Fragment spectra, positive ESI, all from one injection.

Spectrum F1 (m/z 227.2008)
major, 20-100%: 109.101 [C8H13+ loss of C6H14O2],95.086 [C7H11+ loss of C7H16O2],151.148 [C11H19+ loss of C3H8O2],69.070 [C5H9+ loss of C9H18O2],121.101 [C9H13+ loss of C5H14O2],135.117,149.133 [C11H17+ loss of C3H10O2],191.180 [C14H23+ loss of 2 H2O],123.117 [C9H15+ loss of C5H12O2],83.086 [C6H11+ loss of C8H16O2],107.086 [C8H11+ loss of C6H16O2],81.070 [C6H9+ loss of C8H18O2],85.065 [C5H9O+ loss of C9H18O]
minor, 0-20%: 152.152,97.101 [C7H13+ loss of C7H14O2],150.136,110.105,96.089,122.105,192.183,99.081 [C6H11O+ loss of C8H16O],111.117 [C8H15+ loss of C6H12O2]
Likely formula C14H26O2 ([M+H]+, ion C14H27O2+). Estimated probability 0.95. Eluted at 5.1 min.

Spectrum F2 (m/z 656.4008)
major, 20-100%: 89.060 [C4H9O2+],121.065 [C8H9O+],105.070 [C8H9+],133.086 [C6H13O3+]
minor, 0-20%: 147.081 [C10H11O+],87.044 [C4H7O2+],131.086 [C10H11+],165.091 [C10H13O2+],269.154 [C18H21O2+],149.097 [C10H13O+],223.112 [C16H15O+],122.068,119.049 [C8H7O+],225.127,177.113,73.065
Likely formula C34H54O11 ([M+NH4]+, ion C34H58NO11+). Estimated probability 0.97. Eluted at 5.1 min.
Candidates for C34H54O11 [M+NH4]+, with the chance of each: CC(c1ccccc1)c1ccc(OCCOCCOCCOCCOCCOCCOCCOCCOCCOCCO)cc1 (in silico): 8%; CC(c1ccccc1)c1ccccc1OCCOCCOCCOCCOCCOCCOCCOCCOCCOCCO (in silico): 3%; not listed: 89%

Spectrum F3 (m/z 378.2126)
major, 20-100%: 99.044 [C5H7O2+],97.065 [C6H9O+],57.034 [C3H5O+],59.050 [C3H7O+],123.081,71.050 [C4H7O+],113.060 [C6H9O2+],101.060 [C5H9O2+],55.055 [C4H7+],73.065 [C4H9O+],111.081 [C7H11O+],131.071 [C6H11O3+],85.065 [C5H9O+],55.018 [C3H3O+],87.044 [C4H7O2+],67.055 [C5H7+]
minor, 0-20%: 79.055 [C6H7+],83.049 [C5H7O+],109.065 [C7H9O+],69.034 [C4H5O+],95.086 [C7H11+],69.070 [C5H9+]
Ion formula C17H32NO8+; adduct and structure open. Estimated probability 0.91. Eluted at 5.2 min.
Candidates for C17H28O8 [M+NH4]+, with the chance of each: C(OCC(COCC1CO1)(COCC1CO1)COCC1CO1)C1CO1: 23%; not listed: 77%

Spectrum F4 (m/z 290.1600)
major, 20-100%: 169.086 [C9H13O3+ loss of C4H11NO3],127.076 [C7H11O2+ loss of C6H13NO4],101.060 [C5H9O2+ loss of C8H15NO4],167.107 [C10H15O2+ loss of C3H9NO4],123.081,227.128 [C12H19O4+ loss of CH5NO2]
minor, 0-20%: 111.044 [C6H7O2+ loss of C7H17NO4],139.112 [C9H15O+ loss of C4H9NO5],109.065 [C7H9O+ loss of C6H15NO5],97.065 [C6H9O+ loss of C7H15NO5],121.101 [C9H13+ loss of C4H11NO6],115.076 [C6H11O2+ loss of C7H13NO4],95.086 [C7H11+ loss of C6H13NO6],113.060 [C6H9O2+ loss of C7H15NO4],99.044 [C5H7O2+ loss of C8H17NO4],157.123 [C9H17O2+ loss of C4H7NO4],247.133,209.117 [C12H17O3+ loss of CH7NO3],137.096 [C9H13O+ loss of C4H11NO5],123.117 [C9H15+ loss of C4H9NO6],255.122,237.113 [C13H17O4+ loss of 2 H2O + NH3]
Likely formula C13H20O6 ([M+NH4]+, ion C13H24NO6+). Estimated probability 0.93. Eluted at 5.3 min.

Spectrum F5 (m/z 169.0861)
major, 20-100%: 109.065 [C7H9O+ loss of C2H4O2],123.081,81.070 [C6H9+ loss of C3H4O3],111.044 [C6H7O2+ loss of C3H6O],169.086 [precursor],146.030
minor, 0-20%: 127.076 [C7H11O2+ loss of C2H2O],84.960,128.020,151.076 [C9H11O2+ loss of H2O],99.081 [C6H11O+ loss of C3H2O2],86.956,69.034 [C4H5O+ loss of C5H8O2],117.935,118.036,123.117,141.091 [C8H13O2+ loss of CO],109.102,95.086 [C7H11+ loss of C2H2O3],85.065 [C5H9O+ loss of C4H4O2],61.034,73.951
Ion formula C9H13O3+; adduct and structure open. Estimated probability 1.00. Eluted at 5.3 min.

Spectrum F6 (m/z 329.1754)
major, 20-100%: 269.118 [C17H17O3+ loss of C3H8O],287.128 [C17H19O4+ loss of C3H6],251.107 [C17H15O2+ loss of C3H10O2],259.134 [C16H19O3+ loss of C4H6O],241.123 [C16H17O2+ loss of C4H8O2],163.076 [C10H11O2+ loss of C10H14O2],301.178
minor, 0-20%: 223.112 [C16H15O+ loss of C4H10O3],135.081 [C9H11O+ loss of C11H14O3],300.196,245.081 [C14H13O4+ loss of C6H12],286.120 [C17H18O4+•],227.071 [C14H11O3+ loss of C6H14O],256.109 [C16H16O3+•],270.121,287.159,123.043,123.081,288.132,97.065 [C6H9O+],271.097 [C16H15O4+ loss of C4H10],254.095
Ion formula C20H25O4+; adduct and structure open. Estimated probability 1.00. Eluted at 5.3 min.

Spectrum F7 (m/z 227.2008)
major, 20-100%: 123.117 [C9H15+ loss of C5H12O2],121.101 [C9H13+ loss of C5H14O2],95.086 [C7H11+ loss of C7H16O2],109.102 [C8H13+ loss of C6H14O2],151.149 [C11H19+ loss of C3H8O2],191.180 [C14H23+ loss of 2 H2O],123.081,135.117,81.070 [C6H9+ loss of C8H18O2],69.070 [C5H9+ loss of C9H18O2],107.086 [C8H11+ loss of C6H16O2],83.086 [C6H11+ loss of C8H16O2],149.133 [C11H17+ loss of C3H10O2],57.034 [C3H5O+ loss of C11H22O],109.065 [C7H9O+ loss of C7H18O],57.070 [C4H9+ loss of C10H18O2],125.096 [C8H13O+ loss of C6H14O]
minor, 0-20%: 169.086,149.096,139.112 [C9H15O+ loss of C5H12O],113.060 [C6H9O2+ loss of C8H18],71.086 [C5H11+ loss of C9H16O2]
Likely formula C14H26O2 ([M+H]+, ion C14H27O2+). Estimated probability 0.93. Eluted at 5.3 min.

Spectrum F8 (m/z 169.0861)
major, 20-100%: 109.065 [C7H9O+ loss of C2H4O2],123.081,111.044 [C6H7O2+ loss of C3H6O],169.086 [precursor],127.076 [C7H11O2+ loss of C2H2O],81.070 [C6H9+ loss of C3H4O3]
minor, 0-20%: 146.030,151.076 [C9H11O2+ loss of H2O],128.019,109.102,95.086 [C7H11+ loss of C2H2O3],110.069,118.035,99.081 [C6H11O+ loss of C3H2O2],69.034 [C4H5O+ loss of C5H8O2],79.054 [C6H7+ loss of C3H6O3],86.956,89.060 [C4H9O2+ loss of C5H4O],110.008,84.960,115.984,71.891
Likely formula C9H12O3 ([M+H]+, ion C9H13O3+). Estimated probability 0.81. Eluted at 5.4 min.
Candidates for C9H12O3 [M+H]+, with the chance of each: 3,5-dimethyl-5-(2-oxopropyl)furan-2-one, CC(=O)CC1(C)C=C(C)C(=O)O1: 8%; 3-methyl-2-(3-oxobutyl)-2H-furan-5-one, CC(=O)CCC1OC(=O)C=C1C: 8%; CC(=O)CC1(C)OC(C)=CC1=O (in silico): 4%; not listed: 80%

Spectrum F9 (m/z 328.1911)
major, 20-100%: 286.144 [C17H20NO3+ loss of C3H6],258.149 [C16H20NO2+ loss of C4H6O]
minor, 0-20%: 328.191 [precursor],287.147,300.197 [C19H26NO2+ loss of CO],107.967,310.180
Ion formula C20H26NO3+; adduct and structure open. Estimated probability 0.96. Eluted at 5.5 min.

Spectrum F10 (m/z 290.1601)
major, 20-100%: 169.086 [C9H13O3+ loss of C4H11NO3],127.076 [C7H11O2+ loss of C6H13NO4],101.060 [C5H9O2+ loss of C8H15NO4],227.128 [C12H19O4+ loss of CH5NO2],167.107 [C10H15O2+ loss of C3H9NO4],123.081
minor, 0-20%: 139.112 [C9H15O+ loss of C4H9NO5],111.044 [C6H7O2+ loss of C7H17NO4],109.065 [C7H9O+ loss of C6H15NO5],97.065 [C6H9O+ loss of C7H15NO5],121.101 [C9H13+ loss of C4H11NO6],113.060 [C6H9O2+ loss of C7H15NO4],99.044 [C5H7O2+ loss of C8H17NO4],95.085 [C7H11+ loss of C6H13NO6],255.123 [C13H19O5+ loss of H2O + NH3],115.075 [C6H11O2+ loss of C7H13NO4],185.118 [C10H17O3+ loss of C3H7NO3],209.118 [C12H17O3+ loss of CH7NO3],95.050 [C6H7O+ loss of C7H17NO5],149.096 [C10H13O+ loss of C3H11NO5],219.102 [C13H15O3+ loss of H9NO3],237.113 [C13H17O4+ loss of 2 H2O + NH3]
Likely formula C13H20O6 ([M+NH4]+, ion C13H24NO6+). Estimated probability 0.92. Eluted at 5.6 min.

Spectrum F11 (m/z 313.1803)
major, 20-100%: 253.122 [C17H17O2+ loss of C3H8O],98.984,271.133 [C17H19O3+ loss of C3H6],163.076 [C10H11O2+ loss of C10H14O],243.139 [C16H19O2+ loss of C4H6O],135.081 [C9H11O+ loss of C11H14O2],285.184,313.180 [precursor],225.128 [C16H17O+ loss of C4H8O2],253.087
minor, 0-20%: 235.112 [C17H15O+ loss of C3H10O2],107.967,238.099 [C16H14O2+•],270.126 [C17H18O3+•],181.084,229.086 [C14H13O3+ loss of C6H12],211.112 [C15H15O+ loss of C5H10O2],213.092 [C14H13O2+ loss of C6H12O],254.126,243.102 [C15H15O3+ loss of C5H10],271.100,285.113
Likely formula C20H24O3 ([M+H]+, ion C20H25O3+). Estimated probability 0.93. Eluted at 5.7 min.

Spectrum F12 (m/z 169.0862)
major, 20-100%: 109.065 [C7H9O+ loss of C2H4O2],123.080,111.044 [C6H7O2+ loss of C3H6O],81.070 [C6H9+ loss of C3H4O3],169.086 [precursor],127.076 [C7H11O2+ loss of C2H2O]
minor, 0-20%: 146.030,151.075 [C9H11O2+ loss of H2O],128.019,84.960,95.086 [C7H11+ loss of C2H2O3],151.113,99.080 [C6H11O+ loss of C3H2O2],123.117,79.054 [C6H7+ loss of C3H6O3],89.060 [C4H9O2+ loss of C5H4O],136.046,69.034 [C4H5O+ loss of C5H8O2],118.035,109.101,124.891,131.096
Likely formula C9H12O3 ([M+H]+, ion C9H13O3+). Estimated probability 0.81. Eluted at 5.7 min.
Candidates for C9H12O3 [M+H]+, with the chance of each: 3,5-dimethyl-5-(2-oxopropyl)furan-2-one, CC(=O)CC1(C)C=C(C)C(=O)O1: 10%; 3-methyl-2-(3-oxobutyl)-2H-furan-5-one, CC(=O)CCC1OC(=O)C=C1C: 8%; CC(=O)CC1(C)OC(C)=CC1=O (in silico): 4%; not listed: 78%

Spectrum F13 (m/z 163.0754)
major, 20-100%: 105.034 [C7H5O+ loss of C3H6O],163.076 [precursor]
minor, 0-20%: 106.037
Ion formula C10H11O2+; adduct and structure open. Possibly formed in the source. Estimated probability 1.00. Eluted at 6.0 min.

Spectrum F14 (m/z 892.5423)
major, 20-100%: 105.070 [C8H9+],89.060,133.086,225.128 [C16H17O+]
minor, 0-20%: 87.044 [C4H7O2+],147.080 [C10H11O+],121.065 [C8H9O+],131.086 [C10H11+],177.112,106.073,149.096,269.153
Likely formula C48H74O14 ([M+NH4]+, ion C48H78NO14+). Estimated probability 0.95. Eluted at 6.0 min.
Candidates for C48H74O14 [M+NH4]+, with the chance of each: CC(c1ccccc1)c1ccc(OCCOCCOCCOCCOCCOCCOCCOCCOCCOCCOCCOCCOCCO)c(C(C)c2ccccc2)c1: 30%; not listed: 70%

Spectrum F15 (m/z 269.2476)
major, 20-100%: 109.101 [C8H13+ loss of C9H20O2],123.117 [C9H15+ loss of C8H18O2],69.070 [C5H9+],137.133 [C10H17+ loss of C7H16O2],95.086 [C7H11+ loss of C10H22O2],83.086 [C6H11+ loss of C11H22O2],191.180 [C14H23+ loss of C3H10O2],81.070 [C6H9+ loss of C11H24O2],121.101 [C9H13+ loss of C8H20O2],149.133
minor, 0-20%: 163.148,111.117 [C8H15+ loss of C9H18O2],97.101 [C7H13+ loss of C10H20O2],107.086 [C8H11+ loss of C9H22O2],127.112 [C8H15O+ loss of C9H18O],135.117 [C10H15+ loss of C7H18O2],177.164,151.149 [C11H19+ loss of C6H14O2],85.065 [C5H9O+ loss of C12H24O],67.055 [C5H7+],57.070 [C4H9+],55.055 [C4H7+]
Likely formula C17H32O2 ([M+H]+, ion C17H33O2+). Estimated probability 0.86. Eluted at 6.0 min.
Candidates for C17H32O2 [M+H]+, with the chance of each: CC(O)CC1C(C)(O)CCC2C(C)(C)CCCC21C: 16%; not listed: 84%

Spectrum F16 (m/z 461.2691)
major, 20-100%: 461.269 [precursor],119.086 [C9H11+]
minor, 0-20%: 269.118 [C17H17O3+ loss of C13H20O],97.065 [C6H9O+],120.089,135.080 [C9H11O+],123.080,99.044 [C5H7O2+],137.096 [C9H13O+],165.091 [C10H13O2+],89.060,161.964,95.086 [C7H11+],101.934
Level 4: C30H37O4+. Eluted at 6.1 min.

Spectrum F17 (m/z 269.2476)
major, 20-100%: 69.070 [C5H9+],109.101 [C8H13+ loss of C9H20O2],123.117 [C9H15+ loss of C8H18O2],149.133,95.086 [C7H11+ loss of C10H22O2],137.133 [C10H17+ loss of C7H16O2],121.101 [C9H13+ loss of C8H20O2],111.117 [C8H15+ loss of C9H18O2],127.112 [C8H15O+ loss of C9H18O],163.148,83.086 [C6H11+ loss of C11H22O2],135.117 [C10H15+ loss of C7H18O2],97.101 [C7H13+ loss of C10H20O2],151.148 [C11H19+ loss of C6H14O2]
minor, 0-20%: 107.086 [C8H11+ loss of C9H22O2],57.070 [C4H9+],165.164 [C12H21+ loss of C5H12O2],191.180 [C14H23+ loss of C3H10O2],81.070 [C6H9+ loss of C11H24O2],177.164,57.034 [C3H5O+],55.055 [C4H7+]
Ion formula C17H33O2+; adduct and structure open. Estimated probability 1.00. Eluted at 6.2 min.

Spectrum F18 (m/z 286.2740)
major, 20-100%: 123.117 [C9H15+ loss of C8H21NO2],109.101 [C8H13+ loss of C9H23NO2],69.070 [C5H9+],149.133 [C11H17+ loss of C6H19NO2],127.112 [C8H15O+ loss of C9H21NO],233.226 [C17H29+ loss of 2 H2O + NH3],95.086 [C7H11+ loss of C10H25NO2],111.117 [C8H15+ loss of C9H21NO2],191.180 [C14H23+ loss of C3H13NO2],165.164,135.117 [C10H15+ loss of C7H21NO2],163.148,137.133 [C10H17+ loss of C7H19NO2],121.101 [C9H13+ loss of C8H23NO2],151.149 [C11H19+ loss of C6H17NO2],83.086 [C6H11+],97.101 [C7H13+ loss of C10H23NO2],269.248 [C17H33O2+ loss of NH3]
minor, 0-20%: 167.143,57.070 [C4H9+],81.070 [C6H9+],177.165
Likely formula C17H32O2 ([M+NH4]+, ion C17H36NO2+). Estimated probability 0.95. Eluted at 6.2 min.

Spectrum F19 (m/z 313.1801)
major, 20-100%: 149.096 [C10H13O+ loss of C10H12O2],215.070 [C13H11O3+ loss of C7H14],197.060 [C13H9O2+ loss of C7H16O],121.065 [C8H9O+ loss of C12H16O2]
minor, 0-20%: 135.081 [C9H11O+ loss of C11H14O2],163.075 [C10H11O2+ loss of C10H14O],159.080 [C11H11O+ loss of C9H14O2],165.091 [C10H13O2+ loss of C10H12O],147.080 [C10H11O+ loss of C10H14O2],105.070 [C8H9+],57.070 [C4H9+],253.123 [C17H17O2+ loss of C3H8O],164.084 [C10H12O2+•],137.096 [C9H13O+ loss of C11H12O2],271.134 [C17H19O3+ loss of C3H6],181.083,211.076 [C14H11O2+ loss of C6H14O],107.967,150.100,91.054 [C7H7+],109.065 [C7H9O+],97.065 [C6H9O+]
Ion formula C20H25O3+; adduct and structure open. Estimated probability 0.99. Eluted at 6.4 min.

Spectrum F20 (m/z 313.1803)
major, 20-100%: 149.096 [C10H13O+ loss of C10H12O2],215.070 [C13H11O3+ loss of C7H14],197.061 [C13H9O2+ loss of C7H16O],211.076 [C14H11O2+ loss of C6H14O],271.133 [C17H19O3+ loss of C3H6],135.080 [C9H11O+ loss of C11H14O2],253.123 [C17H17O2+ loss of C3H8O],147.081 [C10H11O+ loss of C10H14O2],121.065 [C8H9O+ loss of C12H16O2],163.076 [C10H11O2+ loss of C10H14O],105.070 [C8H9+]
minor, 0-20%: 181.084,137.097 [C9H13O+ loss of C11H12O2],159.081 [C11H11O+ loss of C9H14O2],165.091 [C10H13O2+ loss of C10H12O],229.086 [C14H13O3+ loss of C6H12],164.083 [C10H12O2+•],225.128 [C16H17O+ loss of C4H8O2],238.099 [C16H14O2+•],123.042,97.065 [C6H9O+],183.063
Likely formula C20H24O3 ([M+H]+, ion C20H25O3+). Estimated probability 0.92. Eluted at 6.6 min.

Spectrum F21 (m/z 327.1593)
major, 20-100%: 327.160 [precursor],299.128 [C18H19O4+ loss of C2H4]
minor, 0-20%: 309.149 [C20H21O3+ loss of H2O],312.137 [C19H20O4+•],299.165 [C19H23O3+ loss of CO],284.141 [C18H20O3+•],267.102 [C17H15O3+ loss of C3H8O],300.133,281.154 [C19H21O2+ loss of CH2O2],161.060 [C10H9O2+ loss of C10H14O2],271.133 [C17H19O3+ loss of C3H4O],239.107 [C16H15O2+ loss of C4H8O2],284.106,286.122,137.058,179.071 [C10H11O3+ loss of C10H12O],123.042,294.129,143.155,314.339,68.955,212.119
Ion formula C20H23O4+; adduct and structure open. Estimated probability 1.00. Eluted at 6.7 min.

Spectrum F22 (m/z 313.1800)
major, 20-100%: 149.096 [C10H13O+ loss of C10H12O2],215.071 [C13H11O3+ loss of C7H14],197.060 [C13H9O2+ loss of C7H16O],121.065 [C8H9O+ loss of C12H16O2],135.081 [C9H11O+ loss of C11H14O2]
minor, 0-20%: 150.100,216.074,198.063,147.081 [C10H11O+ loss of C10H14O2],163.076 [C10H11O2+ loss of C10H14O],105.070 [C8H9+],159.081 [C11H11O+ loss of C9H14O2],211.076 [C14H11O2+ loss of C6H14O],137.096 [C9H13O+ loss of C11H12O2],165.091 [C10H13O2+ loss of C10H12O],164.084 [C10H12O2+•],57.070 [C4H9+],253.122 [C17H17O2+ loss of C3H8O],149.060 [C9H9O2+ loss of C11H16O],271.133 [C17H19O3+ loss of C3H6],239.106,119.086 [C9H11+ loss of C11H14O3]
Likely formula C20H24O3 ([M+H]+, ion C20H25O3+). Estimated probability 0.95. Eluted at 6.7 min.

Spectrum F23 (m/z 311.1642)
major, 20-100%: 311.165 [precursor],251.107 [C17H15O2+ loss of C3H8O],241.123 [C16H17O2+ loss of C4H6O],223.112 [C16H15O+ loss of C4H8O2]
minor, 0-20%: 197.097 [C14H13O+ loss of C6H10O2],283.170 [C19H23O2+ loss of CO],269.118 [C17H17O3+ loss of C3H6],293.153 [C20H21O2+ loss of H2O],227.107 [C15H15O2+ loss of C5H8O],283.132,269.153 [C18H21O2+ loss of C2H2O],296.142 [C19H20O3+•],250.099,252.112,226.100,255.175 [C18H23O+ loss of C2O2],233.096 [C17H13O+ loss of C3H10O2],190.035,265.158,253.121,145.110,70.065
Ion formula C20H23O3+; adduct and structure open. Estimated probability 1.00. Eluted at 6.7 min.

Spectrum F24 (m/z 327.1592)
major, 20-100%: 327.159 [precursor],299.128 [C18H19O4+ loss of C2H4]
minor, 0-20%: 300.132,309.149 [C20H21O3+ loss of H2O],299.164 [C19H23O3+ loss of CO],312.136 [C19H20O4+•],284.139,300.167,281.154 [C19H21O2+ loss of CH2O2],310.154,313.139,267.101 [C17H15O3+ loss of C3H8O],271.133 [C17H19O3+ loss of C3H4O],286.120,285.112,294.124,239.108,285.144,257.118 [C16H17O3+ loss of C4H6O],268.106,282.157,271.099
Likely formula C20H22O4 ([M+H]+, ion C20H23O4+). Estimated probability 0.96. Eluted at 6.7 min.

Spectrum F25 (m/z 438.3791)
major, 20-100%: 89.060,133.086
minor, 0-20%: 239.149 [C10H23O6+ loss of C13H29N],177.112,151.097 [C6H15O4+],195.124 [C8H19O5+],134.090
Likely formula C23H48O6 ([M+NH4]+, ion C23H52NO6+). Class: Organooxygen compounds. Estimated probability 0.90. Eluted at 6.7 min.
Candidates for C23H48O6 [M+NH4]+, with the chance of each: 2-[2-[2-[2-(2-tridecoxyethoxy)ethoxy]ethoxy]ethoxy]ethanol, CCCCCCCCCCCCCOCCOCCOCCOCCOCCO: 13%; CCCCCCCCCCCC(C)OCCOCCOCCOCCOCCO (in silico): 8%; CCCCCCCC(CCCCC)OCCOCCOCCOCCOCCO: 3%; not listed: 76%

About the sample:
Sample origin: Homo sapiens
Acquired on: Q Exactive
Treatment: peroxymonosulfate bleaching
Material: tooth crown (enamel and dentin)
Method: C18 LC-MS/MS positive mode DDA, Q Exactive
Data set: phase 3 300 human teeth samples
